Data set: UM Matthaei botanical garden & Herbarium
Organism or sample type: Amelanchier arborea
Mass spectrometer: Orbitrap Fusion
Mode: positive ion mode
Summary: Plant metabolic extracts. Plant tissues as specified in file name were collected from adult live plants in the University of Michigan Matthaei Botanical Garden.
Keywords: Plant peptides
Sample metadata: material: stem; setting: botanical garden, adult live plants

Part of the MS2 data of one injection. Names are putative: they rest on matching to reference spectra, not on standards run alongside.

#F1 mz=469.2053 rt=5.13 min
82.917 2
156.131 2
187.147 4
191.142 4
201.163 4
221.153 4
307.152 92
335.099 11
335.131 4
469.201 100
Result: No confident match or formula.

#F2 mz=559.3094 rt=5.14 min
82.912 1
335.101 2
335.136 2
397.256 56 C20H38NaO6+
559.309 100 C26H48NaO11+ (precursor)
Result: Ion formula C26H48NaO11+; adduct and structure open. Estimated probability 0.93.
Chance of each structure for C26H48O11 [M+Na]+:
- glas#24, CC(CCCCCCCCCCCC(=O)OC1OC(CO)C(O)C(O)C1O)OC1OC(C)C(O)CC1O 28%
- COC1CC(CC(CO)C(CO)CC2CCC(OC3OC(CO)C(O)C(O)C3O)C(OC)C2)CCC1O 4%
- none of these 68%

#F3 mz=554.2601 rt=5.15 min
97.029 16
151.076 11 C9H11O2+
165.091 24 C10H13O2+
167.070 15
177.091 14 C11H13O2+
189.091 22 C12H13O2+
301.144 24 C18H21O4+
327.160 28 C20H23O4+
345.169 100 C20H25O5+
361.164 12
Result: Level 3: C27H36O11 | [M+NH4]+ | COc1ccc(C2Oc3c(OC)cc(CCCO)cc3C2COC2OC(CO)C(O)C(O)C2O)cc1OC or isomer. Compound class: 2-arylbenzofuran flavonoids.

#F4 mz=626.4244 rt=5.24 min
86.097 8 C5H12N+
115.087 10 C5H11N2O+
185.128 9 C9H17N2O2+
216.135 20 C9H18N3O3+
227.176 15 C12H23N2O2+
298.212 32 C15H28N3O3+
329.217 8 C13H27N7O3+•
513.339 13 C24H45N6O6+
608.411 21 C30H54N7O6+ (H2O lost)
626.423 100 C30H56N7O7+ (precursor)
Result: Ion C30H56N7O7+, likely [M+H]+ of C30H55N7O7; structure open. Class: Carboxylic acids and derivatives. Estimated probability 0.94.

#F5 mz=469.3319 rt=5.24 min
95.086 8 C7H11+
173.132 64 C13H17+
187.148 8 C14H19+
405.319 10
423.287 12
423.328 13 C29H43O2+ (CH2O2 lost)
433.317 9
441.299 100 C28H41O4+ (C2H4 lost)
451.326 18
469.334 23 C30H45O4+ (precursor)
Result: Ion formula C30H45O4+; adduct and structure open. Estimated probability 1.00.

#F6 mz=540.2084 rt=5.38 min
73.029 14 C3H5O2+
85.029 22 C4H5O2+
91.055 100 C7H7+
97.029 18 C5H5O2+
107.050 16 C7H7O+
115.040 17 C5H7O3+
127.039 12 C6H7O3+
133.049 24 C5H9O4+
145.050 17 C6H9O4+
229.086 11 C14H13O3+
Result: Ion C25H34NO12+, likely [M+NH4]+ of C25H30O12; structure open. Estimated probability 0.98.

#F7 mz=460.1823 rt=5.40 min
85.029 36 C4H5O2+
97.029 12 C5H5O2+
105.019 24 C3H5O4+
109.029 17 C6H5O2+
127.039 55 C6H7O3+
145.049 31 C6H9O4+
159.029 13 C6H7O5+
163.075 13 C10H11O2+
195.102 100 C11H15O3+
231.050 11 C9H11O7+
Result: Ion C20H30NO11+, likely [M+NH4]+ of C20H26O11; structure open. Estimated probability 0.99.
Chance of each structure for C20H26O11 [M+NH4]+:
- C=CCc1cc(OC)c(OC2OC(COC(=O)CC(=O)O)C(O)C(O)C2O)c(OC)c1 (in silico) 11%
- none of these 89%

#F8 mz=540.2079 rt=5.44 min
73.029 14 C3H5O2+
85.029 8 C4H5O2+
91.055 100 C7H7+
97.029 16 C5H5O2+
107.049 67 C7H7O+
115.039 18 C5H7O3+
127.039 6 C6H7O3+
133.050 5 C5H9O4+
145.050 8 C6H9O4+
335.153 6
Result: Ion C25H34NO12+, likely [M+NH4]+ of C25H30O12; structure open. Estimated probability 0.99.
